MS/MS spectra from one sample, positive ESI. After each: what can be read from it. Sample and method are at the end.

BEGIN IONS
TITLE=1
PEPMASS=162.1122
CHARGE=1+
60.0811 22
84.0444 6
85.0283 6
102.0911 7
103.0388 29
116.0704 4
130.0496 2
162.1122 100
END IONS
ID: Ion formula C7H16NO3+; adduct and structure open. Estimated probability 1.00. Observed at 16 s.
Assigned peaks: 162.1122 = C7H16NO3+ precursor | 116.0704 = C5H10NO2+ (loss of C2H6O) | 103.0388 = C4H7O3+ (loss of C3H9N) | 102.0911 = C5H12NO+ (loss of C2H4O2) | 85.0283 = C4H5O2+ (loss of C3H11NO) | 84.0444 = C4H6NO+ (loss of C3H10O2) | 60.0811 = C3H10N+ (loss of C4H6O3)

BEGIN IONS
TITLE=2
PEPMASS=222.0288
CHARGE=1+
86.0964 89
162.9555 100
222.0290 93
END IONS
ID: Phosphocholine, C[N+](C)(C)CCOP(=O)([O-])O; C5H14NO4P, [M+K]+. No standard was run. Estimated probability 0.92. Observed at 16 s.
Structure candidates for C5H14NO4P [M+K]+, most likely first: Phosphocholine, C[N+](C)(C)CCOP(=O)([O-])O: 0.92 | none of these: 0.08
Assigned peaks: 222.0290 = C5H14KNO4P+ precursor | 162.9555 = C2H5KO4P+ (loss of C3H9N) | 86.0964 = C5H12N+ (loss of H2KO4P)

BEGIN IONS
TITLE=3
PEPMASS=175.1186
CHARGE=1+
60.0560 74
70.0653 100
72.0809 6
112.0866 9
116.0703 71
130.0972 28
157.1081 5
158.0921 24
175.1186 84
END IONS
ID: Arginine, C6H14N4O2, [M+H]+, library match (level 2). SMILES N=C(N)NCCCC(N)C(=O)O. (Organic acids and derivatives > Carboxylic acids and derivatives). Observed at 18 s.
Assigned peaks: 175.1186 = C6H15N4O2+ precursor | 158.0921 = C6H12N3O2+ (loss of NH3) | 157.1081 = C6H13N4O+ (loss of H2O) | 130.0972 = C5H12N3O+ (loss of CH3NO) | 116.0703 = C5H10NO2+ from *CCCC(N)C(=O)O | 112.0866 = C5H10N3+ (loss of CH5NO2) | 72.0809 = C4H10N+ (loss of C2H5N3O2) | 70.0653 = C4H8N+ (loss of C2H7N3O2)

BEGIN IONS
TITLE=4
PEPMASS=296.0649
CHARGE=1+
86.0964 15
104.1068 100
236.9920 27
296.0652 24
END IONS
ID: Glycero-3-phosphocholine, C[N+](C)(C)CCOP(=O)([O-])OCC(O)CO; C8H20NO6P, [M+K]+. No standard was run. Class: Glycerophospholipids. Estimated probability 0.95. Observed at 16 s.
Structure candidates for C8H20NO6P [M+K]+, most likely first: Glycero-3-phosphocholine, C[N+](C)(C)CCOP(=O)([O-])OCC(O)CO: 0.95 | none of these: 0.05
Assigned peaks: 296.0652 = C8H20KNO6P+ precursor | 236.9920 = C5H11KO6P+ from *CCOP(=O)([O-])OCC(O)CO | 104.1068 = C5H14NO+ choline | 86.0964 = C5H12N+

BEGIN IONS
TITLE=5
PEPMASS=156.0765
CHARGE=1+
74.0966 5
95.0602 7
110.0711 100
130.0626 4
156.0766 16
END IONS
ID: Ion formula C6H10N3O2+; adduct and structure open. Class: Carboxylic acids and derivatives. Possibly formed in the source. Estimated probability 1.00. Observed at 14 s.
Assigned peaks: 156.0766 = C6H10N3O2+ precursor | 110.0711 = C5H8N3+ (loss of CH2O2) | 95.0602 = C5H7N2+ (loss of CH3NO2)

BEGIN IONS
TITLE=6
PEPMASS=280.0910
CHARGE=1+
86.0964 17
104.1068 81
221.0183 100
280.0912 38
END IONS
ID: Glycero-3-phosphocholine, C[N+](C)(C)CCOP(=O)([O-])OCC(O)CO; C8H20NO6P, [M+Na]+. No standard was run. Class: Glycerophospholipids. Estimated probability 0.98. Observed at 16 s.
Structure candidates for C8H20NO6P [M+Na]+, most likely first: Glycero-3-phosphocholine, C[N+](C)(C)CCOP(=O)([O-])OCC(O)CO: 0.98 | none of these: 0.02
Assigned peaks: 280.0912 = C8H20NNaO6P+ precursor | 221.0183 = C5H11NaO6P+ from *CCOP(=O)([O-])OCC(O)CO | 104.1068 = C5H14NO+ choline | 86.0964 = C5H12N+ (loss of C3H8NaO6P)

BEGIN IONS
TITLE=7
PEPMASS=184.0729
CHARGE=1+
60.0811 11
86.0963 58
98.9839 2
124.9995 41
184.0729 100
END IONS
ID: [M]+ of Phosphocholine (C5H15NO4P); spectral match. C[N+](C)(C)CCOP(=O)(O)O. (Organic nitrogen compounds > Organonitrogen compounds). Observed at 17 s.
Assigned peaks: 184.0729 = C5H15NO4P+ precursor | 124.9995 = C2H6O4P+ (loss of C3H9N) | 98.9839 = H4O4P+ (loss of C5H11N) | 86.0963 = C5H12N+ (loss of H3PO4) | 60.0811 = C3H10N+ protonated trimethylamine

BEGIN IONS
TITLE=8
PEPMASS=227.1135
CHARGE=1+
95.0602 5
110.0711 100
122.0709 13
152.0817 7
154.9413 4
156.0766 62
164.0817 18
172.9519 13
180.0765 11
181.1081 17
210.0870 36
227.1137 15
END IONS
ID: [M+H]+, C9H14N4O3, O=C(O)C(Cc1cnc[nH]1)N=C(O)CCN, Carnosine [level 2]. Compound class: Organic acids and derivatives > Peptidomimetics. Observed at 18 s.
Assigned peaks: 227.1137 = C9H15N4O3+ precursor | 210.0870 = C9H12N3O3+ (loss of NH3) | 181.1081 = C8H13N4O+ (loss of CH2O2) | 180.0765 = C8H10N3O2+ (loss of CH5NO) | 164.0817 = C8H10N3O+ (loss of CH5NO2) | 156.0766 = C6H10N3O2+ (loss of C3H5NO) | 152.0817 = C7H10N3O+ (loss of C2H5NO2) | 122.0709 = C6H8N3+ (loss of C3H7NO3) | 110.0711 = C5H8N3+ histidine immonium | 95.0602 = C5H7N2+ (loss of C4H8N2O3)

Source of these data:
Sample origin: Mus musculus
Instrument: Q Exactive
Preparation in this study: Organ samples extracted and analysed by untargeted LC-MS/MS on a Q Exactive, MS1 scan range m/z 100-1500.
Sample: sex: female; material: brain
Project: ABX 3D Mouse Plates 22-28
Repository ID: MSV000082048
